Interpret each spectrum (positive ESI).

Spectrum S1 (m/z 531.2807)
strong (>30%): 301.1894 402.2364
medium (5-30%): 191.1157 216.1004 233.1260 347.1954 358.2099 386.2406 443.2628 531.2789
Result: Ion C25H40N4NaO7+, likely [M+Na]+ of C25H40N4O7; structure open. Confidence 0.94. RT 286 s.
Assigned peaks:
m/z 531.2789 precursor
m/z 301.1894 C18H25N2O2+
m/z 233.1260 C11H18N2NaO2+
m/z 216.1004 C13H14NO2+
m/z 191.1157 C9H16N2NaO+

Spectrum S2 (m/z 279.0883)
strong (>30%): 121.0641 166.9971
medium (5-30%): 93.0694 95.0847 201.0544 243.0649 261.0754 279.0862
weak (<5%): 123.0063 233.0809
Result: Ion C14H15O6+, likely [M+H]+ of C14H14O6; structure open. Confidence 0.90. RT 287 s.
Assigned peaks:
m/z 279.0862 precursor
m/z 261.0754 C14H13O5+ loss of H2O
m/z 243.0649 C14H11O4+ loss of 2 H2O
m/z 233.0809 C13H13O4+ loss of CH2O2
m/z 201.0544 C12H9O3+ loss of C2H6O3
m/z 121.0641 C8H9O+
m/z 95.0847 C7H11+
m/z 93.0694 C7H9+
Ranked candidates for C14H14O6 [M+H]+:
CC=CC=CC=CC(O)=C1C(=O)OC(CC(=O)O)C1=O (in silico) (0.12)
something else (0.88)

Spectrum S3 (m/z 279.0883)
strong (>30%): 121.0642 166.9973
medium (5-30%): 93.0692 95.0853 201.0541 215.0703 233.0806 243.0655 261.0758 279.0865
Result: Ion C14H15O6+, likely [M+H]+ of C14H14O6; structure open. Confidence 0.90. RT 285 s.
Assigned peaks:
m/z 279.0865 precursor
m/z 261.0758 C14H13O5+ loss of H2O
m/z 243.0655 C14H11O4+ loss of 2 H2O
m/z 233.0806 C13H13O4+ loss of CH2O2
m/z 215.0703 C13H11O3+ loss of CH2O2 + H2O
m/z 201.0541 C12H9O3+ loss of C2H6O3
m/z 121.0642 C8H9O+
m/z 95.0853 C7H11+
m/z 93.0692 C7H9+
Ranked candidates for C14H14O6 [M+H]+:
CC=CC=CC=CC(O)=C1C(=O)OC(CC(=O)O)C1=O (in silico) (0.12)
something else (0.88)

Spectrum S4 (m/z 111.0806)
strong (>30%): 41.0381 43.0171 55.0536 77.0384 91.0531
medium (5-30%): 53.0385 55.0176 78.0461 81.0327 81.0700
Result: Ion C7H11O+, likely [M+H]+ of C7H10O; structure open. Confidence 0.90. RT 284 s.
Assigned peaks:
m/z 81.0700 C6H9+ loss of CH2O
m/z 81.0327 C5H5O+ loss of C2H6
m/z 78.0461 C6H6+•
m/z 77.0384 C6H5+ loss of CH6O
m/z 55.0536 C4H7+ loss of C3H4O
m/z 55.0176 C3H3O+ loss of C4H8
m/z 53.0385 C4H5+ loss of C3H6O
m/z 43.0171 C2H3O+ loss of C5H8
m/z 41.0381 C3H5+ loss of C4H6O

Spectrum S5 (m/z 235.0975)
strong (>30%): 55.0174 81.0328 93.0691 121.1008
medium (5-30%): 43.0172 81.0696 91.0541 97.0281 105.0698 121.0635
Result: Composition C13H15O4+; not identified further. Confidence 1.00. RT 287 s.
Assigned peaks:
m/z 121.1008 C9H13+
m/z 121.0635 C8H9O+
m/z 105.0698 C8H9+
m/z 97.0281 C5H5O2+
m/z 93.0691 C7H9+
m/z 91.0541 C7H7+
m/z 81.0696 C6H9+
m/z 81.0328 C5H5O+
m/z 55.0174 C3H3O+
m/z 43.0172 C2H3O+

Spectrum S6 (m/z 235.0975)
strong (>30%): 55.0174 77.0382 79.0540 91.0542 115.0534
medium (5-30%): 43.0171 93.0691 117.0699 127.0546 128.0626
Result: Composition C13H15O4+; not identified further. Confidence 1.00. RT 287 s.
Assigned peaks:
m/z 128.0626 C10H8+•
m/z 127.0546 C10H7+
m/z 117.0699 C9H9+
m/z 115.0534 C9H7+
m/z 93.0691 C7H9+
m/z 91.0542 C7H7+
m/z 79.0540 C6H7+
m/z 77.0382 C6H5+
m/z 55.0174 C3H3O+
m/z 43.0171 C2H3O+

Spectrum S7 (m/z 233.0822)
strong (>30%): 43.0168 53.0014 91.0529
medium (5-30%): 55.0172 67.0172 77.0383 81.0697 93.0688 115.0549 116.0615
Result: Composition C13H13O4+; not identified further. Confidence 0.99. RT 288 s.
Assigned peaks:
m/z 116.0615 C9H8+•
m/z 93.0688 C7H9+
m/z 81.0697 C6H9+
m/z 77.0383 C6H5+
m/z 67.0172 C4H3O+
m/z 55.0172 C3H3O+
m/z 53.0014 C3HO+
m/z 43.0168 C2H3O+

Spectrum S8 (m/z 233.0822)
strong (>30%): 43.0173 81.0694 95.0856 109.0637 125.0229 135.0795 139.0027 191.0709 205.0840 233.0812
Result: Composition C13H13O4+; not identified further. Confidence 1.00. RT 288 s.
Assigned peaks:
m/z 233.0812 precursor
m/z 135.0795 C9H11O+ loss of C4H2O3
m/z 125.0229 C6H5O3+
m/z 109.0637 C7H9O+
m/z 81.0694 C6H9+
m/z 43.0173 C2H3O+

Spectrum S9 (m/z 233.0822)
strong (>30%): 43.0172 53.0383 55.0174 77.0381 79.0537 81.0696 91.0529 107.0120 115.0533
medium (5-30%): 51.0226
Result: Composition C13H13O4+; not identified further. Confidence 0.99. RT 286 s.
Assigned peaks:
m/z 115.0533 C9H7+
m/z 91.0529 C7H7+
m/z 81.0696 C6H9+
m/z 79.0537 C6H7+
m/z 77.0381 C6H5+
m/z 55.0174 C3H3O+
m/z 53.0383 C4H5+
m/z 51.0226 C4H3+
m/z 43.0172 C2H3O+

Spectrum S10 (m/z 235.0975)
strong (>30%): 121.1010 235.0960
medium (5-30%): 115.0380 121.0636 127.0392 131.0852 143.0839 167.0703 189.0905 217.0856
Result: Ion C13H15O4+, likely [M+H]+ of C13H14O4; structure open. Confidence 0.89. RT 286 s.
Assigned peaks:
m/z 235.0960 precursor
m/z 217.0856 C13H13O3+ loss of H2O
m/z 189.0905 C12H13O2+ loss of CH2O2
m/z 167.0703 C9H11O3+ loss of C4H4O
m/z 131.0852 C10H11+
m/z 127.0392 C6H7O3+
m/z 121.1010 C9H13+
m/z 121.0636 C8H9O+
m/z 115.0380 C5H7O3+
Ranked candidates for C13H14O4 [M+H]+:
CC1OC(=O)C2=C1OC1C=CCC(C)(C1)C2=O (0.14)
something else (0.86)

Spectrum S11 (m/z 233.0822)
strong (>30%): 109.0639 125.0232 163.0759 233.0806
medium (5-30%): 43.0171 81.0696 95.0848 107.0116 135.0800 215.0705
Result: Composition C13H13O4+; not identified further. Confidence 1.00. RT 285 s.
Assigned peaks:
m/z 233.0806 precursor
m/z 215.0705 C13H11O3+ loss of H2O
m/z 135.0800 C9H11O+ loss of C4H2O3
m/z 125.0232 C6H5O3+
m/z 109.0639 C7H9O+
m/z 81.0696 C6H9+
m/z 43.0171 C2H3O+

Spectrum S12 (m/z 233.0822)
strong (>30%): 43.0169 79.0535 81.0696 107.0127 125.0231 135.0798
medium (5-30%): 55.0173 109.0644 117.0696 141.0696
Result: Ion C13H13O4+, likely [M+H]+ of C13H12O4; structure open. Confidence 0.76. RT 285 s.
Assigned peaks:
m/z 141.0696 C11H9+ loss of C2H4O4
m/z 135.0798 C9H11O+ loss of C4H2O3
m/z 125.0231 C6H5O3+
m/z 117.0696 C9H9+
m/z 109.0644 C7H9O+
m/z 81.0696 C6H9+
m/z 79.0535 C6H7+
m/z 55.0173 C3H3O+
m/z 43.0169 C2H3O+

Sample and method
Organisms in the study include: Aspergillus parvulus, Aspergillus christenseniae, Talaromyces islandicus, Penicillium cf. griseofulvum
Instrument: 6545 Q-TOF LC/MS
Project: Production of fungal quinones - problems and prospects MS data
Tags: Penicillium, quinones, toluquinone, terreic acid, anthraquinones
